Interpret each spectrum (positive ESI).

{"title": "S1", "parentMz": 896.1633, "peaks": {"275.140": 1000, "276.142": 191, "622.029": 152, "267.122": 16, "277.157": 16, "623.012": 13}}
Not annotated. Elutes at 3.0 min.

{"title": "S2", "charge": "1+", "parentMz": 377.1459, "peaks": {"243.089": 1000, "377.145": [312, "precursor"], "172.087": 173, "244.091": 134, "216.078": [106, "C11H10N3O2+"], "200.082": [105, "C11H10N3O+"], "198.068": [89, "C11H8N3O+"], "359.135": 30, "173.089": 22, "99.048": 17, "123.082": 17, "341.128": 15, "190.098": [15, "C10H12N3O+"], "319.189": 14, "71.049": [13, "C4H7O+"], "218.094": [13, "C11H12N3O2+"], "186.122": 13, "205.054": 13, "214.097": 13, "201.084": 12, "81.034": [12, "C5H5O+"], "123.042": 11, "215.137": 11, "86.100": 11, "169.097": 11, "124.077": 11, "262.155": 10, "93.072": 10}}
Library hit: Riboflavin; C17H20N4O6; [M+H]+; Cc1cc2nc3c(=O)[nH]c(=O)nc-3n(CC(O)C(O)C(O)CO)c2cc1C. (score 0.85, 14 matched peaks). Elutes at 3.3 min.

{"title": "S3", "charge": "1+", "parentMz": 369.1450, "peaks": {"188.071": [1000, "C11H10NO2+"], "159.092": [515, "C10H11N2+"], "146.061": [482, "C9H8NO+"], "123.044": 440, "189.075": 129, "132.081": [110, "C9H10N+"], "144.080": [94, "C10H10N+"], "130.065": [84, "C9H8N+"], "137.059": 73, "118.065": [67, "C8H8N+"], "170.061": [66, "C11H8NO+"], "160.095": 58, "147.064": 45, "142.066": [36, "C10H8N+"], "165.054": [34, "C9H9O3+"], "205.098": [34, "C11H13N2O2+"], "124.048": 33, "145.084": 30, "323.141": [30, "C19H19N2O3+"], "367.206": 29, "123.081": 26, "169.076": [15, "C11H9N2+"], "161.079": 14, "190.075": 14, "117.069": 13, "163.039": 11, "295.098": 11, "109.064": 11}}
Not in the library, but it fragments like a known compound (O=C(CCc1ccccc1)NC(Cc1c[nH]c2ccccc12)C(=O)O) offset by +31.9898 = +O2. Likely C20H20N2O5, observed as [M+H]+. Reads as two more oxygens. Treat the relationship as a lead only. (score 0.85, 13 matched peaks). Elutes at 4.3 min.

{"title": "S4", "charge": "1+", "parentMz": 321.1808, "peaks": {"150.092": [1000, "C9H12NO+"], "136.077": [754, "C8H10NO+"], "108.082": [564, "C7H10N+"], "168.103": [518, "C9H14NO2+"], "178.086": 273, "196.099": 221, "126.092": [220, "C7H12NO+"], "83.086": [208, "C6H11+"], "151.097": 96, "123.081": 92, "123.043": 73, "233.166": [71, "C14H21N2O+"], "137.080": 69, "179.066": 62, "137.095": 59, "261.159": 59, "120.082": [56, "C8H10N+"], "95.087": 56, "275.179": 56, "93.066": [55, "C2H9N2O2+"], "109.085": 54, "131.087": [53, "C10H11+"], "139.077": 52, "169.103": [52, "C13H13+"], "265.104": 51, "133.102": [50, "C10H13+"], "94.029": [45, "C5H4NO+"], "127.076": [44, "C7H11O2+"]}}
Likely formula C17H24N2O4 ([M+H]+, ion C17H25N2O4+). Elutes at 4.5 min.

{"title": "S5", "charge": "1+", "parentMz": 353.1506, "peaks": {"188.071": [1000, "C11H10NO2+"], "159.092": [486, "C10H11N2+"], "146.060": [456, "C9H8NO+"], "107.049": [253, "C7H7O+"], "189.075": 125, "132.081": [101, "C9H10N+"], "144.081": [99, "C10H10N+"], "130.065": [90, "C9H8N+"], "118.065": [60, "C8H8N+"], "160.095": 50, "170.061": [43, "C11H8NO+"], "205.096": 42, "142.066": [36, "C10H8N+"], "147.064": 36, "108.053": 27, "121.067": 23, "307.146": [20, "C19H19N2O2+"], "187.087": [17, "C11H11N2O+"], "181.084": 17, "133.085": 17, "123.041": 15, "143.073": 15, "117.058": 12, "123.080": 11, "223.097": 11, "139.007": 11, "109.065": 11, "351.174": 10}}
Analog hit: a known compound | O=C(CCc1ccccc1)NC(Cc1c[nH]c2ccccc12)C(=O)O | [M+H]+ | delta +15.9949 | +O. Formula C20H20N2O4, [M+H]+. Likely change: an extra oxygen (hydroxylated or oxidized form). The formula is firmer than the structure. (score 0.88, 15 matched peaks). Elutes at 4.5 min.

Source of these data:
Study organism: Homo sapiens
Mass spectrometer: maXis
Preparation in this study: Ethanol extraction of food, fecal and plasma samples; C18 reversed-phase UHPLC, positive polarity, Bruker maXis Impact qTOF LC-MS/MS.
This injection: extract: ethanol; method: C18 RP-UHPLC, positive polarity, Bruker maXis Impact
Data set: CIAO C18-LC-MS/MS Positive Polarity
